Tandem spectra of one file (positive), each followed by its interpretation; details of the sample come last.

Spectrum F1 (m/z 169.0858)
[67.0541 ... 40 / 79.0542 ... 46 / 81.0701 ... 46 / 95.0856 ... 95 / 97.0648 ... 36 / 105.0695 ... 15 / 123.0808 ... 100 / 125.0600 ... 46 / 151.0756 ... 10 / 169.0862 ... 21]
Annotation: Composition C9H13O3+; not identified further. Retention 2.8 min. Energy setting: 20.
Peaks: 169.0862 precursor; 151.0756 C9H11O2+ (loss of H2O); 125.0600 C7H9O2+ (loss of C2H4O); 123.0808 C8H11O+ (loss of CH2O2); 105.0695 C8H9+ (loss of CH2O2 + H2O); 97.0648 C6H9O+ (loss of C3H4O2); 95.0856 C7H11+ (loss of C2H2O3); 81.0701 C6H9+ (loss of C3H4O3); 79.0542 C6H7+ (loss of C3H6O3); 67.0541 C5H7+

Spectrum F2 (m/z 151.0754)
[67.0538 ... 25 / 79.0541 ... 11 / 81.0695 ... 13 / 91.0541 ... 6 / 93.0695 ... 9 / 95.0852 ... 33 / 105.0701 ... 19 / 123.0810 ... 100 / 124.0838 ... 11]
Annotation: Composition C9H11O2+; not identified further. Retention 2.8 min. Energy setting: 20.
Peaks: 123.0810 C8H11O+ (loss of CO); 105.0701 C8H9+ (loss of CH2O2); 95.0852 C7H11+ (loss of C2O2); 93.0695 C7H9+ (loss of C2H2O2); 91.0541 C7H7+ (loss of C2H4O2); 81.0695 C6H9+ (loss of C3H2O2); 79.0541 C6H7+ (loss of C3H4O2); 67.0538 C5H7+ (loss of C4H4O2)

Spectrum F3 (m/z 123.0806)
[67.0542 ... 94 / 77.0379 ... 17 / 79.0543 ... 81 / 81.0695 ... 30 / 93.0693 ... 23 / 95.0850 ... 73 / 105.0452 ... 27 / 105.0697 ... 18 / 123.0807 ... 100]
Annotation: Composition C8H11O+; not identified further. Retention 2.8 min. Energy setting: 20.
Peaks: 123.0807 precursor; 105.0697 C8H9+ (loss of H2O); 95.0850 C7H11+ (loss of CO); 93.0693 C7H9+ (loss of CH2O); 81.0695 C6H9+ (loss of C2H2O); 79.0543 C6H7+ (loss of C2H4O); 77.0379 C6H5+ (loss of C2H6O); 67.0542 C5H7+ (loss of C3H4O)

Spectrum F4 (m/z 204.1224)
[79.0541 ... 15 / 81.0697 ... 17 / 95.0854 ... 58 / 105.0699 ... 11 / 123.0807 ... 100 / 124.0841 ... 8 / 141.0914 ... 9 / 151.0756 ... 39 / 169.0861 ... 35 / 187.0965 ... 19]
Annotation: Ion C9H18NO4+, likely [M+NH4]+ of C9H14O4; structure open. Retention 2.8 min. Energy setting: 20.
Peaks: 187.0965 C9H15O4+ (loss of NH3); 169.0861 C9H13O3+ (loss of H2O + NH3); 151.0756 C9H11O2+ (loss of 2 H2O + NH3); 141.0914 C8H13O2+ (loss of CH5NO2); 123.0807 C8H11O+ (loss of CH7NO3); 105.0699 C8H9+ (loss of CH9NO4); 95.0854 C7H11+; 81.0697 C6H9+; 79.0541 C6H7+

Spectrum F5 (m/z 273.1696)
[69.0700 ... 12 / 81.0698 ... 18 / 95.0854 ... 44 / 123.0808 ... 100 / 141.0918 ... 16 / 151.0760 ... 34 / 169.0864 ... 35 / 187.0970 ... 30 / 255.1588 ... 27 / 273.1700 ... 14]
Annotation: Composition C14H25O5+; not identified further. Retention 2.9 min. Energy setting: 20.
Peaks: 273.1700 precursor; 255.1588 C14H23O4+ (loss of H2O); 187.0970 C9H15O4+ (loss of C5H10O); 169.0864 C9H13O3+; 141.0918 C8H13O2+; 123.0808 C8H11O+; 95.0854 C7H11+; 81.0698 C6H9+; 69.0700 C5H9+

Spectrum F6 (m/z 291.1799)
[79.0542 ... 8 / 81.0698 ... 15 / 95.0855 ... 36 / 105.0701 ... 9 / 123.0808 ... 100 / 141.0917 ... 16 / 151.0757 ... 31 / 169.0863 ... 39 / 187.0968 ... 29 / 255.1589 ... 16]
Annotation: Ion C14H27O6+, likely [M+H]+ of C14H26O6; structure open. Retention 2.9 min. Energy setting: 20.
Peaks: 255.1589 C14H23O4+ (loss of 2 H2O); 187.0968 C9H15O4+; 151.0757 C9H11O2+; 141.0917 C8H13O2+; 123.0808 C8H11O+; 105.0701 C8H9+; 95.0855 C7H11+; 81.0698 C6H9+; 79.0542 C6H7+

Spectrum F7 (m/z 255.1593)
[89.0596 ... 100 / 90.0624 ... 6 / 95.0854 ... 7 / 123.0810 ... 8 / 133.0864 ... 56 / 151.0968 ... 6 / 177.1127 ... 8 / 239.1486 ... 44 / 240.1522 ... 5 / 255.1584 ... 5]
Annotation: Composition C14H23O4+; not identified further. Another ion of the same compound would help confirm this. Retention 2.9 min. Energy setting: 20.
Peaks: 255.1584 precursor; 151.0968 C6H15O4+; 123.0810 C8H11O+; 95.0854 C7H11+

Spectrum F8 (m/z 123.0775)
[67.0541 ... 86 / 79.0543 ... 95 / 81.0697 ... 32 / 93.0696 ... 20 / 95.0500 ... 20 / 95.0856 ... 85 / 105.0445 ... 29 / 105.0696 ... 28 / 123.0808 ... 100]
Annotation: Composition C8H11O+; not identified further. Retention 2.9 min. Energy setting: 20.
Peaks: 123.0808 precursor; 105.0696 C8H9+ (loss of H2O); 95.0856 C7H11+ (loss of CO); 95.0500 C6H7O+ (loss of C2H4); 93.0696 C7H9+ (loss of CH2O); 81.0697 C6H9+ (loss of C2H2O); 79.0543 C6H7+ (loss of C2H4O); 67.0541 C5H7+ (loss of C3H4O)

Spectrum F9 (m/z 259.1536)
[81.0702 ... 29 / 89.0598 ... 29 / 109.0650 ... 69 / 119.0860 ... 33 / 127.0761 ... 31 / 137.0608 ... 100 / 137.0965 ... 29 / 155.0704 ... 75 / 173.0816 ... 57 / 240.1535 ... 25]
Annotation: Composition C13H23O5+; not identified further. Retention 3.0 min. Energy setting: 20.
Peaks: 173.0816 C8H13O4+ (loss of C5H10O); 155.0704 C8H11O3+; 137.0965 C9H13O+; 137.0608 C8H9O2+; 127.0761 C7H11O2+; 119.0860 C9H11+; 109.0650 C7H9O+; 89.0598 C4H9O2+; 81.0702 C6H9+

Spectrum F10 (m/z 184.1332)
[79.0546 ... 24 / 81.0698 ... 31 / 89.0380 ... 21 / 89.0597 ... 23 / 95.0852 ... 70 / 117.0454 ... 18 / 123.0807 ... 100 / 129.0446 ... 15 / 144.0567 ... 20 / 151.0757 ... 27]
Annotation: Composition C10H18NO2+; not identified further. Retention 3.0 min. Energy setting: 20.
Peaks: 123.0807 C8H11O+ (loss of C2H7NO); 95.0852 C7H11+ (loss of C3H7NO2); 89.0380 C7H5+ (loss of C3H13NO2); 81.0698 C6H9+; 79.0546 C6H7+

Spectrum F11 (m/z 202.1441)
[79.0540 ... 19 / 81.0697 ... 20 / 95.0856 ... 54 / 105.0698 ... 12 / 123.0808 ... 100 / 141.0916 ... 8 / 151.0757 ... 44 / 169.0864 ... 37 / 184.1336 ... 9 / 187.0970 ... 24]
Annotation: Composition C10H20NO3+; not identified further. Retention 3.0 min. Energy setting: 20.
Peaks: 184.1336 C10H18NO2+ (loss of H2O); 141.0916 C8H13O2+ (loss of C2H7NO); 123.0808 C8H11O+ (loss of C2H9NO2); 105.0698 C8H9+ (loss of C2H11NO3); 95.0856 C7H11+; 81.0697 C6H9+; 79.0540 C6H7+

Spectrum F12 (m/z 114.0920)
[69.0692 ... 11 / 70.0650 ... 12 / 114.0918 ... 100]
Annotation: Composition C6H12NO+; not identified further. Retention 3.0 min. Energy setting: 20.
Peaks: 114.0918 precursor; 70.0650 C4H8N+ (loss of C2H4O); 69.0692 C5H9+ (loss of CH3NO)
Possible structures for C6H11NO [M+H]+ (probability): 2,4,5-trimethyl-2,5-dihydro-1,3-oxazole, CC1=NC(C)OC1C, p=0.11; other, p=0.89

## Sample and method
Source: Homo sapiens
Instrument: Bruker Impact II QqTOF
Sample metadata: clinical group: decompensated NAFLD-related cirrhosis; material: serum; method: HILIC; SeQuant ZIC-pHILIC Column; Bruker Impact II QqTOF; chromatography: HILIC; SeQuant ZIC-pHILIC Column
Data set: Cirrhosis-related metabolomics study
Accession: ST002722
